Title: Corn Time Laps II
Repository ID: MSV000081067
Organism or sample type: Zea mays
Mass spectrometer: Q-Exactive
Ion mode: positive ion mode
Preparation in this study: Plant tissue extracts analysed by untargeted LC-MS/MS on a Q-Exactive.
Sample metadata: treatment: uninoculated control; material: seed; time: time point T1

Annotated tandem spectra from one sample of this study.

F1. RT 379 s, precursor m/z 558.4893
540.479 | 9% (C36H62NO2+ (loss of H2O)); 280.263 | 16% (C18H34NO+); 278.248 | 3%; 262.253 | 100% (C18H32N+); 260.237 | 16% (C18H30N+); 250.251 | 3%; 133.101 | 3%; 121.101 | 3%; 95.086 | 5% (C7H11+); 94.065 | 9% (C6H8N+); 93.070 | 3%; 91.054 | 3%; 81.070 | 3%
-> C36H64NO3+; most likely C36H63NO3 as [M+H]+. No structure assigned. Class: Fatty Acyls.

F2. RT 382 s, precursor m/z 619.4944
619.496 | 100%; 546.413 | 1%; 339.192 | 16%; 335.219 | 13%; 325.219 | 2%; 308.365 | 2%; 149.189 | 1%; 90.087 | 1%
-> Unassigned.

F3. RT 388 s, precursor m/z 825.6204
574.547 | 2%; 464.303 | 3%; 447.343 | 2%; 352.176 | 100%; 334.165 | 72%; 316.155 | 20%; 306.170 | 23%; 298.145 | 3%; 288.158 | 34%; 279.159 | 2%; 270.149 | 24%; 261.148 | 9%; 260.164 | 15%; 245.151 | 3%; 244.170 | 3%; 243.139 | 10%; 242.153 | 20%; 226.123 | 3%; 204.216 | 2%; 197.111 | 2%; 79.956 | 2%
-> No annotation.

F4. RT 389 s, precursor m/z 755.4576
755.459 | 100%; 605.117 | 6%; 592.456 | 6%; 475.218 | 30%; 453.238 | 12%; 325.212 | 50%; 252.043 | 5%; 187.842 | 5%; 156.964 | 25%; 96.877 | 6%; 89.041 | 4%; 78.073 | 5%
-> No confident match or formula.

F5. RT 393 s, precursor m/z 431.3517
431.352 | 35% (C28H47O3+ precursor); 226.952 | 10%; 221.117 | 7% (C13H17O3+); 217.122 | 5% (C14H17O2+); 207.102 | 16% (C12H15O3+); 203.107 | 8% (C13H15O2+); 193.086 | 11% (C11H13O3+); 189.091 | 8% (C12H13O2+); 181.086 | 5% (C10H13O3+); 179.070 | 6% (C10H11O3+); 177.091 | 7% (C11H13O2+); 167.070 | 100% (C9H11O3+); 165.091 | 11% (C10H13O2+); 165.055 | 9% (C9H9O3+); 158.964 | 12%; 151.075 | 26% (C9H11O2+); 137.060 | 5% (C8H9O2+); 95.085 | 8% (C7H11+); 90.977 | 16%; 85.101 | 7% (C6H13+); 83.086 | 5% (C6H11+); 81.070 | 6% (C6H9+)
-> Ion formula C28H47O3+; adduct and structure open.

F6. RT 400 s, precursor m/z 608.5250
573.485 | 18% (C37H65O4+ (loss of H2O + NH3)); 447.347 | 5%; 311.257 | 17% (C19H35O3+); 293.248 | 26% (C19H33O2+); 279.231 | 100% (C18H31O2+); 261.221 | 19% (C18H29O+); 243.211 | 18% (C18H27+); 179.143 | 6% (C12H19O+); 173.132 | 5% (C13H17+); 151.148 | 6% (C11H19+); 137.133 | 15% (C10H17+); 135.117 | 13% (C10H15+); 123.117 | 14% (C9H15+); 121.101 | 16% (C9H13+); 113.096 | 14% (C7H13O+); 109.101 | 24% (C8H13+); 107.086 | 15% (C8H11+); 99.080 | 11% (C6H11O+); 95.085 | 47% (C7H11+); 93.070 | 12% (C7H9+); 85.101 | 11% (C6H13+); 81.070 | 44% (C6H9+)
-> C37H70NO5+; most likely C37H66O5 as [M+NH4]+. No structure assigned.

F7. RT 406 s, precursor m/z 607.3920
607.395 | 5% (C38H56O4P+ precursor); 601.408 | 2%; 591.701 | 3%; 551.328 | 43% (C34H48O4P+ (loss of C4H8)); 502.177 | 3%; 495.266 | 100% (C30H40O4P+ (loss of C8H16)); 439.204 | 63% (C26H32O4P+ (loss of C12H24)); 383.141 | 42% (C22H24O4P+); 353.264 | 3%; 334.694 | 2%; 327.077 | 31% (C18H16O4P+); 309.295 | 3%; 226.946 | 2%
-> C38H56O4P+; most likely C38H55O4P as [M+H]+. No structure assigned.
Possible structures for C38H55O4P [M+H]+ (probability): 0.15 CC(C)(C)c1ccc(OP(=O)(Oc2ccc(C(C)(C)C)cc2C(C)(C)C)Oc2ccc(C(C)(C)C)cc2C(C)(C)C)cc1 (in silico); 0.14 (2-tert-butylphenyl) bis(2,4-ditert-butylphenyl) phosphate, CC(C)(C)c1ccc(OP(=O)(Oc2ccccc2C(C)(C)C)Oc2ccc(C(C)(C)C)cc2C(C)(C)C)c(C(C)(C)C)c1; 0.71 not listed

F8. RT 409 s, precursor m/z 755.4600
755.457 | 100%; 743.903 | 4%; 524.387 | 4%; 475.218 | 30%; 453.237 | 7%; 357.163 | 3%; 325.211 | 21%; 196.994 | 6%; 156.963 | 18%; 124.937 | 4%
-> Unassigned.

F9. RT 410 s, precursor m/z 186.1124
186.113 | 29% (C9H16NO3+ precursor); 144.982 | 2%; 126.091 | 1%; 121.966 | 12%; 116.107 | 2%; 101.060 | 100% (C5H9O2+ (loss of C4H7NO)); 87.044 | 20% (C4H7O2+ (loss of C5H9NO))
-> Ion formula C9H16NO3+; adduct and structure open.

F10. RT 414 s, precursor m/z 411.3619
411.363 | 75% (C29H47O+ precursor); 339.794 | 5%; 313.252 | 7% (C22H33O+ (loss of C7H14)); 172.116 | 6%; 163.149 | 5% (C12H19+); 133.102 | 5% (C10H13+); 121.102 | 4% (C9H13+); 109.101 | 8% (C8H13+); 109.065 | 83% (C7H9O+); 97.101 | 8% (C7H13+); 97.065 | 100% (C6H9O+); 95.085 | 8% (C7H11+); 83.086 | 10% (C6H11+); 81.070 | 9% (C6H9+); 81.036 | 4%
-> C29H47O+; most likely C29H46O as [M+H]+. No structure assigned. Class: Steroids and steroid derivatives.
Possible structures for C29H46O [M+H]+ (probability): 0.21 Stigmasta-4,22-dien-3-one, CCC(C=CC(C)C1CCC2C3CCC4=CC(=O)CCC4(C)C3CCC12C)C(C)C; 0.03 C=C(CCC(C)C1CCC2C3CCC4=CC(=O)CCC4(C)C3CCC12C)C(C)CC; 0.76 not listed

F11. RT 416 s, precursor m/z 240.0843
240.085 | 7% (C9H15NNaO5+ precursor); 238.196 | 3%; 233.929 | 3%; 172.097 | 100% (C8H14NO3+ (loss of CHNaO2)); 158.081 | 27% (C7H12NO3+ (loss of C2H3NaO2)); 133.929 | 3%; 125.120 | 2%; 87.044 | 74% (C4H7O2+ (loss of C5H8NNaO3)); 86.060 | 3%
-> C9H15NNaO5+; most likely C9H15NO5 as [M+Na]+. No structure assigned. This ion alone may not settle the call.

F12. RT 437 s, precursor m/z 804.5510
804.546 | 12% (C44H80NNaO8P+ precursor); 745.476 | 34% (C41H71NaO8P+ (loss of C3H9N)); 621.486 | 48%; 599.503 | 8%; 562.143 | 6%; 536.542 | 7% (C35H70NO2+); 532.485 | 6%; 278.926 | 7%; 233.019 | 7%; 146.982 | 100% (C2H5NaO4P+); 109.101 | 9% (C8H13+); 89.863 | 6%; 86.096 | 45% (C5H12N+)
-> C44H80NNaO8P+; most likely C44H80NO8P as [M+Na]+. No structure assigned.

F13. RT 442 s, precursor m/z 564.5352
564.535 | 4% (C36H70NO3+ precursor); 546.525 | 100% (C36H68NO2+ (loss of H2O)); 528.514 | 9% (C36H66NO+ (loss of 2 H2O)); 302.305 | 9% (C18H40NO2+); 284.294 | 44% (C18H38NO+); 266.284 | 31% (C18H36N+); 266.255 | 1%; 254.284 | 5% (C17H36N+); 123.117 | 4%; 121.101 | 1%; 111.117 | 1%; 109.101 | 8% (C8H13+); 107.085 | 1%; 97.101 | 6% (C7H13+); 95.086 | 15% (C7H11+); 93.070 | 1%; 83.086 | 6% (C6H11+); 81.070 | 13% (C6H9+); 79.054 | 1%
-> Ion formula C36H70NO3+; adduct and structure open.

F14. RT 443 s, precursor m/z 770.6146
752.602 | 3%; 590.552 | 10% (C38H72NO3+ (loss of C6H12O6)); 574.552 | 4% (C38H72NO2+ (loss of C6H12O7)); 572.541 | 21% (C38H70NO2+ (loss of C6H14O7)); 560.544 | 4%; 328.321 | 4% (C20H42NO2+); 280.263 | 8% (C18H34NO+); 262.253 | 100% (C18H32N+); 250.253 | 7% (C17H32N+); 245.227 | 3%; 233.226 | 2%; 226.951 | 3%; 135.117 | 2%; 133.101 | 2%; 121.101 | 4% (C9H13+); 107.086 | 3%; 105.070 | 2%; 95.086 | 4%; 94.065 | 4% (C6H8N+); 93.070 | 3%; 81.070 | 4% (C6H9+); 79.054 | 3%
-> Lipid HexCer 38:2;O3 (C44H83NO9, [M+H]+); chains and positions are not fixed.

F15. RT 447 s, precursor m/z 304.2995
304.299 | 100% (C21H38N+ precursor); 212.237 | 12% (C14H30N+ (loss of C7H8)); 193.918 | 3%; 113.060 | 10%; 91.054 | 19% (C7H7+); 80.050 | 5% (C5H6N+)
-> Ion formula C21H38N+; adduct and structure open. Class: Benzene and substituted derivatives.

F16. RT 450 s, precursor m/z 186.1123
186.113 | 33% (C9H16NO3+ precursor); 144.983 | 1%; 126.091 | 1%; 121.974 | 1%; 121.966 | 9%; 112.075 | 1%; 101.060 | 100% (C5H9O2+ (loss of C4H7NO)); 87.044 | 24% (C4H7O2+ (loss of C5H9NO))
-> Ion formula C9H16NO3+; adduct and structure open.

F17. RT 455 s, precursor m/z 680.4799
663.454 | 38% (C42H64O4P+ (loss of NH3)); 607.391 | 63% (C38H56O4P+ (loss of C4H11N)); 551.328 | 57% (C34H48O4P+ (loss of C8H19N)); 495.266 | 100% (C30H40O4P+ (loss of C12H27N)); 439.203 | 56% (C26H32O4P+); 383.141 | 31% (C22H24O4P+); 327.077 | 13% (C18H16O4P+)
-> Tris(2,4-di-tert-butylphenyl)phosphate, CC(C)(C)c1ccc(OP(=O)(Oc2ccc(C(C)(C)C)cc2C(C)(C)C)Oc2ccc(C(C)(C)C)cc2C(C)(C)C)c(C(C)(C)C)c1 or a close isomer (C42H63O4P, [M+NH4]+).
Possible structures for C42H63O4P [M+NH4]+ (probability): 0.42 Tris(2,4-di-tert-butylphenyl)phosphate, CC(C)(C)c1ccc(OP(=O)(Oc2ccc(C(C)(C)C)cc2C(C)(C)C)Oc2ccc(C(C)(C)C)cc2C(C)(C)C)c(C(C)(C)C)c1; 0.58 not listed

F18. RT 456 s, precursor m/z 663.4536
663.454 | 6% (C42H64O4P+ precursor); 607.391 | 27% (C38H56O4P+ (loss of C4H8)); 551.328 | 48% (C34H48O4P+ (loss of C8H16)); 495.266 | 100% (C30H40O4P+ (loss of C12H24)); 439.203 | 61% (C26H32O4P+); 383.141 | 41% (C22H24O4P+); 327.078 | 24%; 251.047 | 1%
-> [M+H]+ of Tris(2,4-di-tert-butylphenyl)phosphate (C42H63O4P); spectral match. c1c(C(C)(C)C)ccc(OP(=O)(Oc2ccc(C(C)(C)C)cc2C(C)(C)C)Oc2ccc(C(C)(C)C)cc2C(C)(C)C)c1C(C)(C)C Co-elutes with F17, which gives this ion as a fragment: possibly formed in the source.

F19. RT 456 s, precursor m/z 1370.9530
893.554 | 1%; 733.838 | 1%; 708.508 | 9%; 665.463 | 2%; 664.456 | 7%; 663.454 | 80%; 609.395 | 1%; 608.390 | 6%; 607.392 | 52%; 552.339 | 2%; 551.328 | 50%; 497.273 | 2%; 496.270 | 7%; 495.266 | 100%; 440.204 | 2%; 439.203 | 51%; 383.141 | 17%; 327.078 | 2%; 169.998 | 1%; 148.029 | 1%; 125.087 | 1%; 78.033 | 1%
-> No annotation.

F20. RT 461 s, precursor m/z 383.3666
383.367 | 100% (C28H47+ precursor); 243.211 | 10% (C18H27+ (loss of C10H20)); 215.179 | 13% (C16H23+ (loss of C12H24)); 203.179 | 12% (C15H23+ (loss of C13H24)); 189.164 | 11% (C14H21+ (loss of C14H26)); 175.148 | 20% (C13H19+); 161.132 | 51% (C12H17+); 149.133 | 20% (C11H17+); 147.117 | 58% (C11H15+); 135.117 | 44% (C10H15+); 133.101 | 13% (C10H13+); 123.117 | 15% (C9H15+); 121.101 | 14% (C9H13+); 119.086 | 12% (C9H11+); 109.101 | 35% (C8H13+); 107.085 | 12% (C8H11+); 105.070 | 12% (C8H9+); 97.101 | 13% (C7H13+); 95.085 | 33% (C7H11+); 93.070 | 12% (C7H9+); 83.086 | 16% (C6H11+); 81.070 | 28% (C6H9+)
-> Ion formula C28H47+; adduct and structure open.
Possible structures (probability): 0.26 Campesterol, CC(C)C(C)CCC(C)C1CCC2C3CC=C4CC(O)CCC4(C)C3CCC12C as [M+H-H2O]+; 0.04 6alpha-hydroxycampestanol, CC(C)C(C)CCC(C)C1CCC2C3CC(O)C4CC(O)CCC4(C)C3CCC12C as [M+H-2H2O]+; 0.70 not listed

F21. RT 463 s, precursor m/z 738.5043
738.504 | 33% (C39H74NNaO8P+ precursor); 695.462 | 27% (C37H69NaO8P+ (loss of C2H5N)); 615.502 | 2%; 597.486 | 58%; 575.503 | 23%; 439.222 | 4%; 433.232 | 2%; 415.226 | 2%; 164.008 | 100% (C2H8NNaO4P+); 145.998 | 3%; 123.117 | 4%; 121.101 | 2%; 120.966 | 84%; 109.101 | 6% (C8H13+); 107.085 | 2%; 97.101 | 2%; 95.086 | 12% (C7H11+); 93.070 | 4%; 85.101 | 2%; 83.086 | 3%; 81.070 | 11% (C6H9+); 79.054 | 2%
-> C39H74NNaO8P+; most likely C39H74NO8P as [M+Na]+. No structure assigned.

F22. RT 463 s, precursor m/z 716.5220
575.504 | 100% (C37H67O4+ (loss of C2H8NO4P)); 447.347 | 3%; 313.273 | 2%; 306.279 | 4%; 263.237 | 3%; 239.237 | 3%; 137.132 | 2%; 135.117 | 2%; 133.101 | 3%; 123.117 | 6% (C9H15+); 121.101 | 3%; 109.101 | 10% (C8H13+); 107.085 | 3%; 105.070 | 2%; 97.101 | 4% (C7H13+); 95.086 | 19% (C7H11+); 93.070 | 4%; 91.054 | 2%; 85.101 | 6% (C6H13+); 83.086 | 7% (C6H11+); 81.070 | 20% (C6H9+); 79.054 | 3%
-> phosphatidylethanolamine; PE 34:2; C39H74NO8P; [M+H]+.

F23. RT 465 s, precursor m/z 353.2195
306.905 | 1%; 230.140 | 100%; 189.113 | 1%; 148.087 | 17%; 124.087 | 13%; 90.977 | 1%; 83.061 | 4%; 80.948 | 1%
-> No annotation.

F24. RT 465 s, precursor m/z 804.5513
804.551 | 34% (C44H80NNaO8P+ precursor); 745.478 | 39% (C41H71NaO8P+ (loss of C3H9N)); 621.486 | 73%; 599.504 | 17%; 593.320 | 1%; 465.236 | 6% (C23H39NaO6P+); 161.132 | 1%; 146.982 | 100% (C2H5NaO4P+); 123.117 | 2%; 121.101 | 2%; 119.086 | 1%; 109.101 | 4% (C8H13+); 107.085 | 2%; 105.069 | 1%; 95.086 | 12% (C7H11+); 93.070 | 4% (C7H9+); 91.054 | 2%; 90.976 | 2%; 86.096 | 41% (C5H12N+); 83.086 | 1%; 81.070 | 11% (C6H9+); 79.054 | 4%
-> Ion formula C44H80NNaO8P+; adduct and structure open.

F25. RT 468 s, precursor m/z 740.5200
599.504 | 100% (C39H67O4+ (loss of C2H8NO4P)); 337.273 | 4% (C21H37O3+); 263.237 | 5% (C18H31O+); 109.101 | 7% (C8H13+); 107.086 | 6% (C8H11+); 95.085 | 21% (C7H11+); 93.070 | 7% (C7H9+); 83.086 | 3%; 81.070 | 22% (C6H9+); 79.055 | 5% (C6H7+)
-> Fragments are those of a phosphatidylethanolamine. Mass fits PE 36:4, C41H74NO8P, as [M+H]+.

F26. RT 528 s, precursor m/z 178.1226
178.123 | 100% (C11H16NO+ precursor); 172.952 | 2%; 164.025 | 2%; 150.055 | 24%; 131.974 | 3%; 119.049 | 47% (C8H7O+ (loss of C3H9N)); 110.008 | 2%; 109.016 | 2%; 91.054 | 14% (C7H7+ (loss of C4H9NO)); 76.961 | 2%
-> Ion formula C11H16NO+; adduct and structure open.
Possible structures for C11H16NO [M]+ (probability): 0.12 [(E)-2-(4-hydroxyphenyl)ethenyl]-trimethylazanium, C[N+](C)(C)C=Cc1ccc(O)cc1; 0.10 trimethyl(phenacyl)azanium, C[N+](C)(C)CC(=O)c1ccccc1; 0.06 trimethyl-(4-methylbenzoyl)azanium, Cc1ccc(C(=O)[N+](C)(C)C)cc1; 0.05 (2-formylphenyl)methyl-trimethylazanium, C[N+](C)(C)Cc1ccccc1C=O; 0.67 not listed
